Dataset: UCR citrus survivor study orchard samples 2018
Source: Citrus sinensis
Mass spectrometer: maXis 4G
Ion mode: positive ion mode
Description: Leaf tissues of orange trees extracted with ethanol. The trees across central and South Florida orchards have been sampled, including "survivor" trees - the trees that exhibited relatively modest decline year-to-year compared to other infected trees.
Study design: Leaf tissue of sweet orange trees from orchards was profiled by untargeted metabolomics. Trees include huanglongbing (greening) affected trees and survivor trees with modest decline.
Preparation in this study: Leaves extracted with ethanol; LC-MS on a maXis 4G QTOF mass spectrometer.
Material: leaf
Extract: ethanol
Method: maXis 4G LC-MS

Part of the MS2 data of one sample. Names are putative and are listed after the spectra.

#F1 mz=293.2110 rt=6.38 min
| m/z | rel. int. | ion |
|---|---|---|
| 275.201 | 100 | C18H27O2+ (loss of H2O) |
| 293.211 | 40 | C18H29O3+ (precursor) |
| 276.203 | 19 |  |
| 251.069 | 15 |  |
| 257.190 | 10 | C18H25O+ (loss of 2 H2O) |
| 81.070 | 10 | C6H9+ |
| 131.085 | 10 | C10H11+ (loss of C8H18O3) |
| 147.117 | 9 | C11H15+ (loss of C7H14O3) |
| 107.084 | 7 |  |
| 93.069 | 7 | C7H9+ |
| 133.101 | 6 | C10H13+ (loss of C8H16O3) |
| 105.069 | 6 | C8H9+ (loss of C10H20O3) |
| 282.081 | 6 |  |
| 233.079 | 5 |  |
#F2 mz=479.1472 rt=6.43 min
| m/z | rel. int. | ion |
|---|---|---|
| 251.069 | 100 | C14H12NaO3+ |
| 269.079 | 23 | C14H14NaO4+ |
| 252.075 | 16 |  |
| 477.228 | 10 |  |
| 229.086 | 5 | C14H13O3+ |
| 371.108 | 4 | C27H15O2+ (loss of CH9NaO4) |
| 184.074 | 3 |  |
| 270.084 | 3 |  |
| 248.068 | 3 |  |
#F3 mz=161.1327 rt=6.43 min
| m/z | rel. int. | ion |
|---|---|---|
| 161.132 | 100 | C12H17+ (precursor) |
| 105.070 | 41 | C8H9+ (loss of C4H8) |
| 119.085 | 38 | C9H11+ (loss of C3H6) |
| 81.069 | 20 |  |
| 133.102 | 15 | C10H13+ (loss of C2H4) |
| 106.073 | 10 |  |
| 107.086 | 7 | C8H11+ (loss of C4H6) |
| 93.069 | 5 | C7H9+ (loss of C5H8) |
| 159.123 | 3 |  |
| 117.069 | 3 | C9H9+ (loss of C3H8) |
| 115.053 | 3 |  |
| 79.053 | 3 |  |
| 95.084 | 2 |  |
| 92.060 | 2 |  |
#F4 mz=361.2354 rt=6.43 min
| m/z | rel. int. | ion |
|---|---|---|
| 361.236 | 100 | C20H34NaO4+ (precursor) |
| 259.167 | 46 | C15H24NaO2+ (loss of C5H10O2) |
| 125.058 | 7 | C5H10NaO2+ |
| 359.183 | 7 |  |
| 260.171 | 7 |  |
| 161.132 | 5 | C12H17+ |
| 359.218 | 5 |  |
| 81.031 | 4 | C3H6NaO+ |
| 201.126 | 3 | C12H18NaO+ (loss of C8H16O3) |
| 105.070 | 2 | C8H9+ |
| 119.084 | 2 |  |
| 259.095 | 2 |  |
| 143.068 | 1 |  |
| 93.070 | 1 |  |
#F5 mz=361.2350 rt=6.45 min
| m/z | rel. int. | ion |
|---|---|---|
| 361.235 | 100 | C20H34NaO4+ (precursor) |
| 259.167 | 47 | C15H24NaO2+ (loss of C5H10O2) |
| 125.057 | 7 | C5H10NaO2+ |
| 81.031 | 6 | C3H6NaO+ |
| 260.173 | 6 |  |
| 161.133 | 3 | C12H17+ |
| 359.223 | 3 |  |
| 359.188 | 3 |  |
| 259.098 | 3 |  |
| 201.124 | 2 |  |
| 105.068 | 2 |  |
| 119.086 | 2 |  |
| 191.105 | 2 |  |
| 277.176 | 1 |  |
#F6 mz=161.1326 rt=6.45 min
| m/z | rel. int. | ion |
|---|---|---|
| 161.133 | 100 | C12H17+ (precursor) |
| 105.069 | 42 | C8H9+ (loss of C4H8) |
| 119.085 | 24 | C9H11+ (loss of C3H6) |
| 81.070 | 11 | C6H9+ (loss of C6H8) |
| 93.069 | 11 |  |
| 133.101 | 8 | C10H13+ (loss of C2H4) |
| 107.085 | 6 | C8H11+ (loss of C4H6) |
| 91.054 | 3 | C7H7+ (loss of C5H10) |
| 159.117 | 3 |  |
| 95.085 | 3 | C7H11+ (loss of C5H6) |
| 79.055 | 3 | C6H7+ (loss of C6H10) |
| 117.068 | 2 |  |
| 106.072 | 2 |  |
| 152.029 | 2 |  |
#F7 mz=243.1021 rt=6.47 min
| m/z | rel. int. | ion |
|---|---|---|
| 243.102 | 100 | C15H15O3+ (precursor) |
| 189.055 | 38 | C11H9O3+ (loss of C4H6) |
| 131.049 | 30 | C9H7O+ (loss of C6H8O2) |
| 201.056 | 18 |  |
| 187.040 | 15 | C11H7O3+ (loss of C4H8) |
| 175.038 | 11 | C10H7O3+ (loss of C5H8) |
| 173.060 | 11 | C11H9O2+ (loss of C4H6O) |
| 159.043 | 10 |  |
| 190.057 | 7 |  |
| 227.069 | 6 |  |
| 213.057 | 6 |  |
| 145.064 | 5 |  |
| 203.071 | 4 |  |
| 129.069 | 4 | C10H9+ (loss of C5H6O3) |
#F8 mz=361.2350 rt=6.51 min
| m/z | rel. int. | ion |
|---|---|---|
| 259.167 | 100 | C15H24NaO2+ (loss of C5H10O2) |
| 361.235 | 96 | C20H34NaO4+ (precursor) |
| 161.134 | 31 |  |
| 125.057 | 18 | C5H10NaO2+ |
| 260.172 | 15 |  |
| 121.101 | 13 | C9H13+ |
| 105.070 | 12 | C8H9+ |
| 159.116 | 9 | C12H15+ |
| 81.032 | 8 | C3H6NaO+ |
| 201.126 | 8 | C12H18NaO+ (loss of C8H16O3) |
| 119.085 | 8 | C9H11+ |
| 101.059 | 6 | C5H9O2+ |
| 261.180 | 6 |  |
| 219.173 | 5 | C15H23O+ (loss of C5H11NaO3) |
#F9 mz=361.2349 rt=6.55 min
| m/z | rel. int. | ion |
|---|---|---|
| 361.236 | 100 | C20H34NaO4+ (precursor) |
| 259.167 | 64 | C15H24NaO2+ (loss of C5H10O2) |
| 125.057 | 24 | C5H10NaO2+ |
| 161.133 | 18 | C12H17+ |
| 359.218 | 13 |  |
| 116.071 | 12 |  |
| 159.116 | 12 | C12H15+ |
| 121.105 | 7 |  |
| 275.089 | 7 |  |
| 81.070 | 6 | C6H9+ |
| 219.177 | 5 |  |
| 201.165 | 5 | C15H21+ (loss of C5H13NaO4) |
| 109.101 | 5 | C8H13+ |
| 162.132 | 5 |  |
#F10 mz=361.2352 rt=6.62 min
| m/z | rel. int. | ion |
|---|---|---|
| 259.167 | 100 | C15H24NaO2+ (loss of C5H10O2) |
| 361.236 | 75 | C20H34NaO4+ (precursor) |
| 161.133 | 24 | C12H17+ |
| 125.057 | 21 | C5H10NaO2+ |
| 260.171 | 14 |  |
| 159.117 | 9 | C12H15+ |
| 121.101 | 8 | C9H13+ |
| 81.031 | 8 | C3H6NaO+ |
| 101.060 | 7 | C5H9O2+ |
| 201.125 | 6 | C12H18NaO+ (loss of C8H16O3) |
| 105.070 | 6 | C8H9+ |
| 219.175 | 4 |  |
| 119.086 | 4 |  |
| 201.166 | 4 |  |
#F11 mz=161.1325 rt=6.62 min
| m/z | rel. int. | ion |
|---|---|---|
| 161.132 | 100 | C12H17+ (precursor) |
| 105.069 | 20 | C8H9+ (loss of C4H8) |
| 119.085 | 20 | C9H11+ (loss of C3H6) |
| 133.102 | 7 | C10H13+ (loss of C2H4) |
| 81.070 | 5 | C6H9+ (loss of C6H8) |
| 93.069 | 3 |  |
| 91.053 | 3 |  |
| 79.054 | 3 | C6H7+ (loss of C6H10) |
| 107.085 | 2 | C8H11+ (loss of C4H6) |
| 95.084 | 2 |  |
| 116.064 | 2 |  |
| 159.114 | 2 |  |
| 132.098 | 2 |  |
| 120.089 | 1 |  |
#F12 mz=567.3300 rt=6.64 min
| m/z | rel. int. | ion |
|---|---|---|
| 567.331 | 100 | C32H48NaO7+ (precursor) |
| 507.309 | 40 | C30H44NaO5+ (loss of C2H4O2) |
| 508.312 | 17 |  |
| 435.257 | 2 |  |
| 171.114 | 2 |  |
| 319.194 | 2 |  |
| 436.252 | 2 |  |
| 313.147 | 2 |  |
| 197.133 | 1 |  |
| 159.116 | 1 |  |
| 143.085 | 1 |  |
| 229.090 | 1 |  |
| 565.310 | 1 |  |
| 323.141 | 1 |  |
#F13 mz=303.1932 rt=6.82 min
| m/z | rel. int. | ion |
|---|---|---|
| 303.194 | 100 | C17H28NaO3+ (precursor) |
| 201.126 | 48 | C12H18NaO+ (loss of C5H10O2) |
| 161.132 | 17 | C12H17+ (loss of C5H11NaO3) |
| 202.129 | 10 |  |
| 125.057 | 8 | C5H10NaO2+ (loss of C12H18O) |
| 119.085 | 7 | C9H11+ (loss of C8H17NaO3) |
| 105.069 | 5 | C8H9+ (loss of C9H19NaO3) |
| 219.136 | 4 | C12H20NaO2+ (loss of C5H8O) |
| 290.080 | 4 |  |
| 135.118 | 3 | C10H15+ (loss of C7H13NaO3) |
| 287.077 | 2 |  |
| 258.078 | 2 |  |
| 121.101 | 2 | C9H13+ (loss of C8H15NaO3) |
| 133.100 | 2 | C10H13+ (loss of C7H15NaO3) |
#F14 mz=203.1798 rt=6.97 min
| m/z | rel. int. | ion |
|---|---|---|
| 203.181 | 100 | C15H23+ (precursor) |
| 147.117 | 25 | C11H15+ (loss of C4H8) |
| 133.101 | 14 | C10H13+ (loss of C5H10) |
| 109.101 | 14 | C8H13+ (loss of C7H10) |
| 121.102 | 13 |  |
| 95.085 | 12 | C7H11+ (loss of C8H12) |
| 161.130 | 10 |  |
| 107.085 | 9 | C8H11+ (loss of C7H12) |
| 81.071 | 8 | C6H9+ (loss of C9H14) |
| 149.133 | 8 | C11H17+ (loss of C4H6) |
| 119.086 | 8 | C9H11+ (loss of C6H12) |
| 105.070 | 7 | C8H9+ (loss of C7H14) |
| 160.124 | 5 | C12H16+• |
| 123.117 | 5 | C9H15+ (loss of C6H8) |
#F15 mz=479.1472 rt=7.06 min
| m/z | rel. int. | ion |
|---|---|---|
| 251.068 | 100 | C14H12NaO3+ |
| 269.078 | 23 | C14H14NaO4+ |
| 252.072 | 15 |  |
| 371.107 | 4 | C27H15O2+ (loss of CH9NaO4) |
| 229.085 | 4 |  |
| 213.055 | 3 |  |
| 380.109 | 3 |  |
| 81.071 | 2 |  |
| 266.068 | 2 |  |
| 377.233 | 2 |  |
#F16 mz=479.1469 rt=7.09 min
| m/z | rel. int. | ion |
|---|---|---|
| 251.069 | 100 | C16H11O3+ |
| 269.078 | 20 | C14H14NaO4+ |
| 252.072 | 14 |  |
| 371.104 | 11 | C25H16NaO2+ (loss of C3H8O4) |
| 377.229 | 4 |  |
| 369.105 | 4 |  |
| 372.102 | 4 |  |
| 476.279 | 4 |  |
| 266.070 | 4 |  |
| 229.085 | 3 |  |
| 381.134 | 3 |  |
| 477.279 | 3 |  |
| 275.083 | 3 |  |
| 303.048 | 3 |  |
#F17 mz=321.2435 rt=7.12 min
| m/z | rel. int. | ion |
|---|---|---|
| 145.101 | 100 | C11H13+ (loss of C9H20O3) |
| 219.175 | 49 | C15H23O+ (loss of C5H10O2) |
| 201.164 | 34 | C15H21+ (loss of C5H12O3) |
| 133.102 | 29 | C10H13+ (loss of C10H20O3) |
| 161.134 | 28 |  |
| 281.080 | 21 |  |
| 321.246 | 21 | C20H33O3+ (precursor) |
| 105.070 | 19 | C8H9+ |
| 146.106 | 16 |  |
| 151.113 | 15 |  |
| 119.086 | 14 | C9H11+ |
| 109.102 | 11 |  |
| 107.086 | 10 | C8H11+ |
| 121.101 | 10 | C9H13+ |
#F18 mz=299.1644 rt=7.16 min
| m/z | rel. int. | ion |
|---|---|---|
| 187.039 | 100 | C11H7O3+ (loss of C8H16) |
| 299.165 | 41 | C19H23O3+ (precursor) |
| 243.102 | 38 | C15H15O3+ (loss of C4H8) |
| 188.043 | 15 |  |
| 131.049 | 12 | C9H7O+ (loss of C10H16O2) |
| 159.044 | 10 | C10H7O2+ (loss of C9H16O) |
| 244.105 | 5 |  |
#F19 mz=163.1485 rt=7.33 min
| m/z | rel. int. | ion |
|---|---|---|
| 163.148 | 100 | C12H19+ (precursor) |
| 107.086 | 67 | C8H11+ (loss of C4H8) |
| 81.070 | 27 | C6H9+ (loss of C6H10) |
| 121.102 | 7 | C9H13+ (loss of C3H6) |
| 79.054 | 6 | C6H7+ (loss of C6H12) |
| 95.085 | 5 | C7H11+ (loss of C5H8) |
| 93.070 | 5 | C7H9+ (loss of C5H10) |
| 108.089 | 3 |  |
| 135.116 | 2 |  |
| 83.085 | 1 |  |
#F20 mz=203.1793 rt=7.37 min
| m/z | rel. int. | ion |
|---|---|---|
| 203.179 | 100 | C15H23+ (precursor) |
| 149.132 | 47 | C11H17+ (loss of C4H6) |
| 123.117 | 43 | C9H15+ (loss of C6H8) |
| 135.117 | 34 | C10H15+ (loss of C5H8) |
| 95.086 | 31 | C7H11+ (loss of C8H12) |
| 147.116 | 26 | C11H15+ (loss of C4H8) |
| 109.101 | 22 | C8H13+ (loss of C7H10) |
| 133.101 | 16 | C10H13+ (loss of C5H10) |
| 119.085 | 15 |  |
| 121.101 | 13 | C9H13+ (loss of C6H10) |
| 107.086 | 12 | C8H11+ (loss of C7H12) |
| 81.070 | 12 | C6H9+ (loss of C9H14) |
| 161.133 | 11 | C12H17+ (loss of C3H6) |
| 105.071 | 9 | C8H9+ (loss of C7H14) |

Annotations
F1 (293.2110): Likely formula C18H28O3 ([M+H]+, ion C18H29O3+).
Structure candidates for C18H28O3 [M+H]+, most likely first: 10-OPDA, CCC=CCC1C=CC(=O)C1CCCCCCCC(=O)O (11%); 8-[3-oxo-2-[(E)-pent-2-enyl]cyclopenten-1-yl]octanoic acid, CCC=CCC1=C(CCCCCCCC(=O)O)CCC1=O (11%); something else (78%)
F2 (479.1472): Ion formula C28H24NaO6+; adduct and structure open.
F3 (161.1327): Ion formula C12H17+; adduct and structure open.
F4 (361.2354): Likely formula C20H34O4 ([M+Na]+, ion C20H34NaO4+). Likely class: Prenol lipids.
F5 (361.2350): Likely formula C20H34O4 ([M+Na]+, ion C20H34NaO4+).
F6 (161.1326): Ion formula C12H17+; adduct and structure open.
F7 (243.1021): Ion formula C15H15O3+; adduct and structure open.
F8 (361.2350): Likely formula C20H34O4 ([M+Na]+, ion C20H34NaO4+).
F9 (361.2349): Likely formula C20H34O4 ([M+Na]+, ion C20H34NaO4+).
F10 (361.2352): Likely formula C20H34O4 ([M+Na]+, ion C20H34NaO4+).
F11 (161.1325): Ion formula C12H17+; adduct and structure open.
F12 (567.3300): Likely formula C32H48O7 ([M+Na]+, ion C32H48NaO7+).
F13 (303.1932): Likely formula C17H28O3 ([M+Na]+, ion C17H28NaO3+).
F14 (203.1798): Ion formula C15H23+; adduct and structure open.
F15 (479.1472): Ion formula C28H24NaO6+; adduct and structure open.
F16 (479.1469): Ion formula C28H24NaO6+; adduct and structure open.
F17 (321.2435): Ion formula C20H33O3+; adduct and structure open.
F18 (299.1644): Ion formula C19H23O3+; adduct and structure open.
F19 (163.1485): Ion formula C12H19+; adduct and structure open.
F20 (203.1793): Ion formula C15H23+; adduct and structure open.
